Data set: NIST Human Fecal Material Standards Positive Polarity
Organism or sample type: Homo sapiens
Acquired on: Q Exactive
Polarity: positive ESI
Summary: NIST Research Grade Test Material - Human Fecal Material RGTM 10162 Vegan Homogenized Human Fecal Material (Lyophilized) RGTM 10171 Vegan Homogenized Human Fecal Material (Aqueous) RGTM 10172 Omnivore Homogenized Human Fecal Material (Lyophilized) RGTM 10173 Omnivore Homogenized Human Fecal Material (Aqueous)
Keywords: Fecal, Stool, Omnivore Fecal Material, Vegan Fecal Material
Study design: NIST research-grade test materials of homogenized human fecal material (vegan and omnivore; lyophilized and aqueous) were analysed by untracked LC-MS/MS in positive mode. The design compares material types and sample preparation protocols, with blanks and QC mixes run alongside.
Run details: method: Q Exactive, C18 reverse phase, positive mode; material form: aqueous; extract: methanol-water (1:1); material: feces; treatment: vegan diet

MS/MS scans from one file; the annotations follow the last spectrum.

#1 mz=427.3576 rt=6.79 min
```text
#1 69.0703/26 = C5H9+
#2 81.0701/10 = C6H9+
#3 83.0858/15 = C6H11+
#4 95.0857/10 = C7H11+
#5 97.0650/6 = C6H9O+
#6 97.1014/7 = C7H13+
#7 109.1015/9 = C8H13+
#8 119.0859/7 = C9H11+
#9 147.1173/6 = C11H15+
#10 149.0964/8 = C10H13O+
#11 163.1121/7 = C11H15O+
#12 165.0913/100 = C10H13O2+
#13 166.0946/11
#14 175.1485/8 = C13H19+
#15 177.0915/8 = C11H13O2+
#16 177.1644/9 = C13H21+
#17 189.1644/7 = C14H21+
#18 191.1071/7 = C12H15O2+
#19 201.1644/12 = C15H21+
#20 205.1228/12 = C13H17O2+
#21 215.1797/8 = C16H23+
#22 409.3465/7 = C29H45O+
```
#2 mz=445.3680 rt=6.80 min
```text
#1 55.0548/4 = C4H7+
#2 57.0704/6 = C4H9+
#3 69.0703/22 = C5H9+
#4 81.0702/8 = C6H9+
#5 83.0858/14 = C6H11+
#6 95.0857/5 = C7H11+
#7 97.1015/7 = C7H13+
#8 111.1170/5 = C8H15+
#9 125.1327/3
#10 137.0969/4 = C9H13O+
#11 149.0966/9 = C10H13O+
#12 163.1120/7 = C11H15O+
#13 165.0914/100 = C10H13O2+
#14 166.0946/10
#15 175.1123/5 = C12H15O+
#16 177.0915/6 = C11H13O2+
#17 179.1068/3
#18 191.1073/7 = C12H15O2+
#19 203.1077/6 = C13H15O2+
#20 205.1227/12 = C13H17O2+
#21 427.3579/8 = C29H47O2+
#22 428.3631/4
```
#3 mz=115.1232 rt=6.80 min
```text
#1 55.0548/15 = C4H7+
#2 56.0500/11 = C3H6N+
#3 57.0453/5 = C2H5N2+
#4 58.0657/7 = C3H8N+
#5 59.0371/6
#6 59.0609/4 = C2H7N2+
#7 60.0449/3
#8 70.0656/30 = C4H8N+
#9 71.0608/4
#10 72.0812/100 = C4H10N+
#11 73.0764/33 = C3H9N2+
#12 73.0845/5
#13 74.0604/5
#14 75.0557/6
#15 97.0762/11
#16 98.0603/4
#17 98.0966/9 = C6H12N+
#18 100.0395/3
#19 115.1233/7 = C6H15N2+ precursor
```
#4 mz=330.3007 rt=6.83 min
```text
#1 57.0704/52 = C4H9+
#2 67.0547/24 = C5H7+
#3 69.0703/33 = C5H9+
#4 71.0859/55 = C5H11+
#5 81.0701/59 = C6H9+
#6 83.0858/53 = C6H11+
#7 95.0857/34 = C7H11+
#8 97.1014/52 = C7H13+
#9 107.0858/15 = C8H11+
#10 109.1015/26 = C8H13+
#11 111.1171/26 = C8H15+
#12 121.1016/12 = C9H13+
#13 123.1171/33 = C9H15+
#14 133.1016/16 = C10H13+
#15 141.1279/51 = C9H17O+
#16 147.1172/12 = C11H15+
#17 245.2267/29 = C18H29+
#18 253.2529/13 = C17H33O+
#19 263.2373/30 = C18H31O+
#20 281.2479/20 = C18H33O2+
#21 299.2585/100 = C18H35O3+
#22 300.2618/23
```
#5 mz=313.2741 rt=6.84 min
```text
#1 55.0548/17 = C4H7+
#2 57.0704/93 = C4H9+
#3 67.0547/40 = C5H7+
#4 69.0703/62 = C5H9+
#5 71.0859/90 = C5H11+
#6 81.0702/100 = C6H9+
#7 83.0858/71 = C6H11+
#8 95.0857/62 = C7H11+
#9 97.1014/83 = C7H13+
#10 107.0858/32 = C8H11+
#11 109.1015/47 = C8H13+
#12 111.1171/33 = C8H15+
#13 121.1014/22 = C9H13+
#14 123.1172/51 = C9H15+
#15 133.1018/26 = C10H13+
#16 141.1279/74 = C9H17O+
#17 147.1174/20 = C11H15+
#18 245.2269/42 = C18H29+
#19 253.2530/24 = C17H33O+
#20 263.2375/34 = C18H31O+
#21 281.2481/20 = C18H33O2+
#22 299.2586/66 = C18H35O3+
```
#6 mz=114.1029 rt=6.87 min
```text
#1 54.0344/8 = C3H4N+
#2 55.0548/12 = C4H7+
#3 56.0501/17 = C3H6N+
#4 58.0657/7 = C3H8N+
#5 59.0371/6
#6 59.0609/3
#7 70.0655/51 = C4H8N+
#8 71.0608/8 = C3H7N2+
#9 71.0689/3
#10 72.0812/100 = C4H10N+
#11 73.0764/39 = C3H9N2+
#12 74.0604/6
#13 83.0606/62 = C4H7N2+
#14 84.0640/12
#15 96.0809/25
#16 97.0762/25 = C5H9N2+
#17 97.0843/4
#18 98.0603/5
#19 98.0966/7
#20 114.1029/45 = C5H12N3+ precursor
```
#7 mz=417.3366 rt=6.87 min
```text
#1 69.0703/24 = C5H9+
#2 71.0859/7
#3 81.0703/5 = C6H9+
#4 95.0858/5 = C7H11+
#5 107.0858/6
#6 109.1016/6 = C8H13+
#7 125.0964/6 = C8H13O+
#8 135.1170/5 = C10H15+
#9 137.0604/7
#10 145.1020/5 = C11H13+
#11 147.1175/8 = C11H15+
#12 149.0236/6
#13 159.1170/8 = C12H15+
#14 161.1327/34 = C12H17+
#15 177.0913/14
#16 255.2108/31 = C19H27+
#17 256.2147/5
#18 273.2216/100 = C19H29O+
#19 274.2248/28
#20 400.3342/28
#21 401.3387/6
#22 417.3360/14 = C27H45O3+ precursor
```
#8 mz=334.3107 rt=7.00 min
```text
#1 55.0548/5 = C4H7+
#2 57.0704/11 = C4H9+
#3 67.0547/10 = C5H7+
#4 69.0703/6 = C5H9+
#5 74.0967/3 = C4H12N+
#6 79.0546/2 = C6H7+
#7 81.0338/2 = C5H5O+
#8 81.0701/11 = C6H9+
#9 83.0857/4 = C6H11+
#10 90.9767/2
#11 93.0700/2 = C7H9+
#12 95.0857/11 = C7H11+
#13 97.1013/3 = C7H13+
#14 98.0602/2 = C5H8NO+
#15 107.0857/2 = C8H11+
#16 109.1014/5 = C8H13+
#17 121.1015/3 = C9H13+
#18 123.1171/2 = C9H15+
#19 135.1172/2 = C10H15+
#20 154.1231/2 = C9H16NO+
#21 261.2215/2 = C18H29O+
#22 334.3108/100 = C22H40NO+ precursor
```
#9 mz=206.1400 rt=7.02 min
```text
#1 73.0651/36
#2 83.0607/31 = C4H7N2+
#3 97.0762/35 = C5H9N2+
#4 109.0764/34 = C6H9N2+
#5 111.0919/42 = C6H11N2+
#6 112.0872/37 = C5H10N3+
#7 122.0716/63 = C6H8N3+
#8 123.0919/32 = C7H11N2+
#9 124.0873/61 = C6H10N3+
#10 134.0715/29 = C7H8N3+
#11 137.0826/63 = C6H9N4+
#12 148.0873/61 = C8H10N3+
#13 150.0666/41
#14 150.1030/38 = C8H12N3+
#15 161.0823/53 = C8H9N4+
#16 163.0980/74 = C8H11N4+
#17 164.0934/51 = C7H10N5+
#18 164.1185/46 = C9H14N3+
#19 165.1138/100 = C8H13N4+
#20 188.1064/86 = C10H12N4+•
#21 189.1148/32 = C10H13N4+
#22 206.1403/66 = C10H16N5+ precursor
```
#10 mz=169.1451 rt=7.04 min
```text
#1 56.0500/11 = C3H6N+
#2 59.0609/40 = C2H7N2+
#3 70.0655/18 = C4H8N+
#4 72.0811/15 = C4H10N+
#5 83.0606/21 = C4H7N2+
#6 84.0810/18 = C5H10N+
#7 85.0762/23 = C4H9N2+
#8 97.0762/20 = C5H9N2+
#9 98.0714/23 = C4H8N3+
#10 109.0763/16 = C6H9N2+
#11 110.0715/18 = C5H8N3+
#12 111.0919/100 = C6H11N2+
#13 112.0871/10 = C5H10N3+
#14 113.1076/19 = C6H13N2+
#15 124.0873/57 = C6H10N3+
#16 125.0825/17 = C5H9N4+
#17 125.1077/16 = C7H13N2+
#18 126.0859/19
#19 126.1030/20 = C6H12N3+
#20 152.1185/20 = C8H14N3+
#21 154.1343/9
#22 169.1451/44 = C8H17N4+ precursor
```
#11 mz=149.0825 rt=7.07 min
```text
#1 67.0295/100 = C3H3N2+
#2 68.0328/4
#3 107.0606/5 = C6H7N2+
#4 108.0558/5 = C5H6N3+
#5 108.0684/8
#6 109.0637/3
#7 109.0762/6 = C6H9N2+
#8 111.0794/3
#9 149.0825/11 = C7H9N4+ precursor
```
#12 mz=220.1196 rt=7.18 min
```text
#1 70.0655/19 = C4H8N+
#2 85.0763/21 = C4H9N2+
#3 90.9767/20
#4 95.0605/15 = C5H7N2+
#5 109.0762/17 = C6H9N2+
#6 110.0716/29 = C5H8N3+
#7 111.0919/38 = C6H11N2+
#8 112.0872/69 = C5H10N3+
#9 122.0716/11 = C6H8N3+
#10 136.0876/26 = C7H10N3+
#11 137.0827/71 = C6H9N4+
#12 138.1030/33 = C7H12N3+
#13 151.0982/18 = C7H11N4+
#14 161.0823/27 = C8H9N4+
#15 163.0982/13 = C8H11N4+
#16 177.1140/29
#17 178.1093/34 = C8H12N5+
#18 179.0932/100 = C8H11N4O+
#19 179.1297/14
#20 202.1095/11 = C10H12N5+
#21 204.1248/11
#22 220.1195/16 = C10H14N5O+ precursor
```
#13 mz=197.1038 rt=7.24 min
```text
#1 59.0609/15 = C2H7N2+
#2 70.0656/27 = C4H8N+
#3 85.0762/35 = C4H9N2+
#4 95.0605/18 = C5H7N2+
#5 97.0763/18 = C5H9N2+
#6 109.0763/15 = C6H9N2+
#7 110.0716/95 = C5H8N3+
#8 111.0920/50 = C6H11N2+
#9 112.0872/82 = C5H10N3+
#10 113.0824/59 = C4H9N4+
#11 113.1076/19 = C6H13N2+
#12 114.1030/28 = C5H12N3+
#13 137.0827/87 = C6H9N4+
#14 138.1031/37 = C7H12N3+
#15 151.0981/66 = C7H11N4+
#16 153.1138/47 = C7H13N4+
#17 155.0930/61 = C6H11N4O+
#18 158.0592/22
#19 179.0932/100 = C8H11N4O+
#20 179.1297/21
#21 181.1453/21
#22 197.1034/21 = C8H13N4O2+ precursor
```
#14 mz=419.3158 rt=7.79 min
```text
#1 57.0704/23 = C4H9+
#2 71.0859/41 = C5H11+
#3 85.1014/25 = C6H13+
#4 149.0237/100 = C8H5O3+
#5 150.0271/9
```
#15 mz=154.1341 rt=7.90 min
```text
#1 58.0657/8 = C3H8N+
#2 59.0609/9 = C2H7N2+
#3 69.0451/16 = C3H5N2+
#4 70.0655/13 = C4H8N+
#5 71.0608/10 = C3H7N2+
#6 72.0812/7 = C4H10N+
#7 85.0762/14 = C4H9N2+
#8 95.0605/20 = C5H7N2+
#9 97.0762/20 = C5H9N2+
#10 109.0763/19 = C6H9N2+
#11 110.0715/100 = C5H8N3+
#12 111.0793/10
#13 111.0919/46 = C6H11N2+
#14 112.0359/13
#15 112.0871/71 = C5H10N3+
#16 113.0905/12
#17 113.1076/8 = C6H13N2+
#18 114.1029/18 = C5H12N3+
#19 136.0874/19
#20 137.1079/10 = C8H13N2+
#21 138.1031/26 = C7H12N3+
#22 154.1342/9 = C8H16N3+ precursor
```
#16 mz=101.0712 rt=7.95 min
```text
#1 56.0500/14 = C3H6N+
#2 58.0293/3
#3 58.0657/7 = C3H8N+
#4 59.0609/100 = C2H7N2+
#5 60.0449/20 = C2H6NO+
#6 84.0810/8
#7 101.0711/9 = C4H9N2O+ precursor
```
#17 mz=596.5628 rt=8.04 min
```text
#1 55.0548/19 = C4H7+
#2 57.0704/30 = C4H9+
#3 67.0546/21 = C5H7+
#4 69.0702/27 = C5H9+
#5 81.0703/30 = C6H9+
#6 83.0858/53 = C6H11+
#7 95.0857/46 = C7H11+
#8 97.1013/40 = C7H13+
#9 107.0857/19 = C8H11+
#10 109.1015/38 = C8H13+
#11 111.0807/23 = C7H11O+
#12 111.1171/32 = C8H15+
#13 121.1014/42 = C9H13+
#14 123.1171/18 = C9H15+
#15 135.1172/53 = C10H15+
#16 149.1328/47 = C11H17+
#17 163.1483/30 = C12H19+
#18 247.2423/100 = C18H31+
#19 265.2529/90 = C18H33O+
#20 266.2563/20
#21 297.2791/67 = C19H37O2+
#22 298.2826/18
```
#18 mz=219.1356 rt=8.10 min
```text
#1 59.0609/14 = C2H7N2+
#2 95.0605/14 = C5H7N2+
#3 97.0762/15 = C5H9N2+
#4 109.0764/12 = C6H9N2+
#5 110.0715/32 = C5H8N3+
#6 111.0919/24 = C6H11N2+
#7 112.0872/36 = C5H10N3+
#8 113.9641/10
#9 122.0715/14 = C6H8N3+
#10 123.0919/10 = C7H11N2+
#11 124.0873/17 = C6H10N3+
#12 136.0874/28 = C7H10N3+
#13 137.0827/100 = C6H9N4+
#14 138.1031/11 = C7H12N3+
#15 151.0983/11 = C7H11N4+
#16 161.0823/37 = C8H9N4+
#17 177.1140/21
#18 178.1093/47 = C8H12N5+
#19 179.0931/87
#20 202.1096/24 = C10H12N5+
#21 203.1300/14
#22 219.1353/31 = C10H15N6+ precursor
```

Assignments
1 (427.3576): Ion formula C29H47O2+; adduct and structure open. Likely class: Prenol lipids.
2 (445.3680): Ion formula C29H49O3+; adduct and structure open. Likely class: Prenol lipids.
3 (115.1232): Ion C6H15N2+, likely [M+H]+ of C6H14N2; structure open.
4 (330.3007): Ion formula C19H40NO3+; adduct and structure open.
5 (313.2741): Ion formula C19H37O3+; adduct and structure open. Likely class: Fatty Acyls.
6 (114.1029): Ion formula C5H12N3+; adduct and structure open.
7 (417.3366): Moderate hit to Tigogenin, CC1CCC2(OC1)OC1CC3C4CCC5CC(O)CCC5(C)C4CCC3(C)C1C2C; C27H44O3 as [M+H]+. The formula is firmer than the structure. (Lipids and lipid-like molecules / Prenol lipids)
8 (334.3107): Ion formula C22H40NO+; adduct and structure open. Likely class: Fatty Acyls.
9 (206.1400): Ion formula C10H16N5+; adduct and structure open. Another ion of the same compound would help confirm this.
10 (169.1451): Ion formula C8H17N4+; adduct and structure open.
11 (149.0825): Ion formula C7H9N4+; adduct and structure open.
12 (220.1196): Tentative composition C10H14N5O+.
13 (197.1038): Tentative composition C8H13N4O2+.
14 (419.3158): Ion C26H43O4+; neutral C26H42O4, RDBE 6; structure open.
15 (154.1341): Ion C8H16N3+, likely [M+H]+ of C8H15N3; structure open.
16 (101.0712): Ion C4H9N2O+, likely [M+H]+ of C4H8N2O; structure open.
17 (596.5628): Ion C37H74NO4+, likely [M+NH4]+ of C37H70O4; structure open. Likely class: Fatty Acyls.
18 (219.1356): Ion formula C10H15N6+; adduct and structure open.
